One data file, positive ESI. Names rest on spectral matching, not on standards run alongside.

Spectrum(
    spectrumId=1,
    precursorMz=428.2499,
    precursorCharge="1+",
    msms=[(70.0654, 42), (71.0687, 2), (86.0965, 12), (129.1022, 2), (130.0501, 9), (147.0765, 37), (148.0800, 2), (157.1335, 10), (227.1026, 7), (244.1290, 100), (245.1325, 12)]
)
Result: Likely formula C19H33N5O6 ([M+H]+, ion C19H34N5O6+). Likely class: Polypeptides. (p = 1.00). RT = 64 s.
Peak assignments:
244.1290 C10H18N3O4+
227.1026 C10H15N2O4+
157.1335 C8H17N2O+
147.0765 C5H11N2O3+
130.0501 C5H8NO3+
86.0965 C5H12N+
70.0654 C4H8N+
Possible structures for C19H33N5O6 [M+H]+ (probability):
CCC(C)C(NC(=O)C(C)N)C(=O)N1CCCC1C(=O)NC(CCC(N)=O)C(=O)O (in silico): 0.10
CC(C)CC(NC(=O)C(C)N)C(=O)N1CCCC1C(=O)NC(CCC(N)=O)C(=O)O (in silico): 0.07
other: 0.83

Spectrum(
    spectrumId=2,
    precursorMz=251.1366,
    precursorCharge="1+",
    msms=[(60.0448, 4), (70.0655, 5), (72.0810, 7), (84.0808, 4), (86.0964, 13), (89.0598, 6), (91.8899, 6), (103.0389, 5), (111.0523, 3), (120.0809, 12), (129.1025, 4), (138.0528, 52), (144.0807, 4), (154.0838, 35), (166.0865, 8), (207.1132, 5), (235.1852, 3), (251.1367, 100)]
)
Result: Likely formula C11H20N2O3 ([M+Na]+, ion C11H20N2NaO3+). (p = 0.93). RT = 66 s.
Peak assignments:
251.1367 C11H20N2NaO3+ precursor
166.0865 C9H12NO2+
154.0838 C6H13NNaO2+
144.0807 C10H10N+
138.0528 C5H9NNaO2+
129.1025 C6H13N2O+
120.0809 C8H10N+
111.0523 C3H8N2NaO+
103.0389 C4H7O3+
86.0964 C5H12N+
84.0808 C5H10N+
72.0810 C4H10N+
70.0655 C4H8N+
60.0448 C2H6NO+
Possible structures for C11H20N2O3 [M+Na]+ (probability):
Leucylproline, CC(C)CC(N)C(=O)N1CCCC1C(=O)O: 0.11
Pro-ile, CCC(C)C(NC(=O)C1CCCN1)C(=O)O: 0.07
H-Ile-Pro-OH, CCC(C)C(N)C(=O)N1CCCC1C(=O)O: 0.04
other: 0.78

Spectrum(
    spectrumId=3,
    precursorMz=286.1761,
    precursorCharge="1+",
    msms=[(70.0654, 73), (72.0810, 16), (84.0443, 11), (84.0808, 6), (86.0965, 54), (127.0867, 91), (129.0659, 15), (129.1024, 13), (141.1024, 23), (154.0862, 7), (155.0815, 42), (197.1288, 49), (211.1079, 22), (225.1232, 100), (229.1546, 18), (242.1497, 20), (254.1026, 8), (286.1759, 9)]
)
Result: Likely formula C13H23N3O4 ([M+H]+, ion C13H24N3O4+). (p = 0.96). RT = 67 s.
Peak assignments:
286.1759 C13H24N3O4+ precursor
242.1497 C11H20N3O3+
229.1546 C11H21N2O3+
225.1232 C11H17N2O3+
211.1079 C10H15N2O3+
197.1288 C10H17N2O2+
155.0815 C7H11N2O2+
154.0862 C8H12NO2+
141.1024 C7H13N2O+
129.1024 C6H13N2O+
129.0659 C5H9N2O2+
127.0867 C6H11N2O+
86.0965 C5H12N+
84.0808 C5H10N+
84.0443 C4H6NO+
72.0810 C4H10N+
70.0654 C4H8N+

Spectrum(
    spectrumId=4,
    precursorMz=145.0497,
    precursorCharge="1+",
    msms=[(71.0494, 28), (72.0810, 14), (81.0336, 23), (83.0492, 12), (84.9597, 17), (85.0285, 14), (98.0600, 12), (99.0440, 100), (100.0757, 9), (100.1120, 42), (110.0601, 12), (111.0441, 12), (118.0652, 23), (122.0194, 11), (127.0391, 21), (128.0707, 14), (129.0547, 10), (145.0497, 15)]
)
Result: The ion is C6H9O4+. (p = 0.97). RT = 67 s.
Peak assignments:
145.0497 C6H9O4+ precursor
127.0391 C6H7O3+
99.0440 C5H7O2+
85.0285 C4H5O2+
83.0492 C5H7O+
81.0336 C5H5O+
71.0494 C4H7O+

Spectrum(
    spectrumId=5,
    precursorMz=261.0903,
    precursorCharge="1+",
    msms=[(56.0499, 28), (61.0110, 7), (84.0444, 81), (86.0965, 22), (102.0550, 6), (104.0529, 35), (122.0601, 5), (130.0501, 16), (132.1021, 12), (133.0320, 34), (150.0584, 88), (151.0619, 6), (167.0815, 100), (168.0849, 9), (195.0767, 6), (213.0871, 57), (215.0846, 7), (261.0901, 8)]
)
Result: Level 2: PyroGlu-Met | C10H16N2O4S | [M+H]+ | CSCCC(NC(=O)C1CCC(=O)N1)C(=O)O. Class: Organic acids and derivatives > Carboxylic acids and derivatives. RT = 68 s.
Peak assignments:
261.0901 C10H17N2O4S+ precursor
215.0846 C9H15N2O2S+
213.0871 C9H13N2O4+
195.0767 C9H11N2O3+
167.0815 C8H11N2O2+
150.0584 C5H12NO2S+ from *NC(CCSC)C(=O)O
133.0320 C5H9O2S+ from *C(CCSC)C(=O)O
132.1021 C6H14NO2+
130.0501 C5H8NO3+
122.0601 C7H8NO+
104.0529 C4H10NS+
102.0550 C4H8NO2+
86.0965 C5H12N+
84.0444 C4H6NO+ from *C1CCC(=O)N1

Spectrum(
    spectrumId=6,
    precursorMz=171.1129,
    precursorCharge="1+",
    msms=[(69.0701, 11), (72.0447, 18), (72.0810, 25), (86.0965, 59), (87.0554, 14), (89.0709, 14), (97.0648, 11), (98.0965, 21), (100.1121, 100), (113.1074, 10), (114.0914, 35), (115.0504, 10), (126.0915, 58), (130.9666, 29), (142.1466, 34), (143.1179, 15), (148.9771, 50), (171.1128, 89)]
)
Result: Likely formula C8H14N2O2 ([M+H]+, ion C8H15N2O2+). (p = 0.96). RT = 69 s.
Peak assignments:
171.1128 C8H15N2O2+ precursor
143.1179 C7H15N2O+
126.0915 C7H12NO+
115.0504 C4H7N2O2+
114.0914 C6H12NO+
113.1074 C6H13N2+
100.1121 C6H14N+
98.0965 C6H12N+
97.0648 C6H9O+
89.0709 C3H9N2O+
87.0554 C3H7N2O+
86.0965 C5H12N+
72.0810 C4H10N+
72.0447 C3H6NO+
69.0701 C5H9+
Possible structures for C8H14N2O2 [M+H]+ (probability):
3-(2-methylpropyl)piperazine-2,5-dione, CC(C)CC1NC(=O)CNC1=O: 0.07
CCC(C)C1NC(=O)CNC1=O: 0.03
other: 0.90

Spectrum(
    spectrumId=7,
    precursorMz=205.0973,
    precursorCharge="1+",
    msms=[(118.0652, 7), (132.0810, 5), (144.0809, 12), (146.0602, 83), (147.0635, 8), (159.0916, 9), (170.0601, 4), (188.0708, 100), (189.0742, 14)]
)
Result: [M+H]+, C11H12N2O2, NC(Cc1c[nH]c2ccccc12)C(=O)O, Tryptophan [level 2] Ambiguous: O=C(O)CNCc1c[nH]c2ccccc12 fits too. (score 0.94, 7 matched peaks). RT = 70 s.
Peak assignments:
188.0708 C11H10NO2+
170.0601 C11H8NO+
159.0916 C10H11N2+
146.0602 C9H8NO+
144.0809 C10H10N+
132.0810 C9H10N+
118.0652 C8H8N+

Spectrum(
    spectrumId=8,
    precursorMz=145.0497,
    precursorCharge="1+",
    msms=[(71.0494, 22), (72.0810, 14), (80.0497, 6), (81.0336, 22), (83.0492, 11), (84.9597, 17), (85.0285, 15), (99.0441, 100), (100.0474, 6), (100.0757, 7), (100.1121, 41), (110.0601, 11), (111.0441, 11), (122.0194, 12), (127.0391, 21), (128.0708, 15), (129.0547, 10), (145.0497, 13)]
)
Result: The ion is C6H9O4+. (p = 1.00). RT = 77 s.
Peak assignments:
145.0497 C6H9O4+ precursor
127.0391 C6H7O3+
99.0441 C5H7O2+
85.0285 C4H5O2+
83.0492 C5H7O+
81.0336 C5H5O+
71.0494 C4H7O+

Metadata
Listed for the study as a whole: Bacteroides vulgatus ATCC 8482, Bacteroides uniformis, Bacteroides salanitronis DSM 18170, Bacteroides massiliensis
Instrument: Q Exactive
Preparation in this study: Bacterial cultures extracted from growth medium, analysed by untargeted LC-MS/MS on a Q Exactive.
Time: 72 h
Strain: Lactobacillus johnsonii
Treatment: bile acids added
Material: bacterial culture
Project: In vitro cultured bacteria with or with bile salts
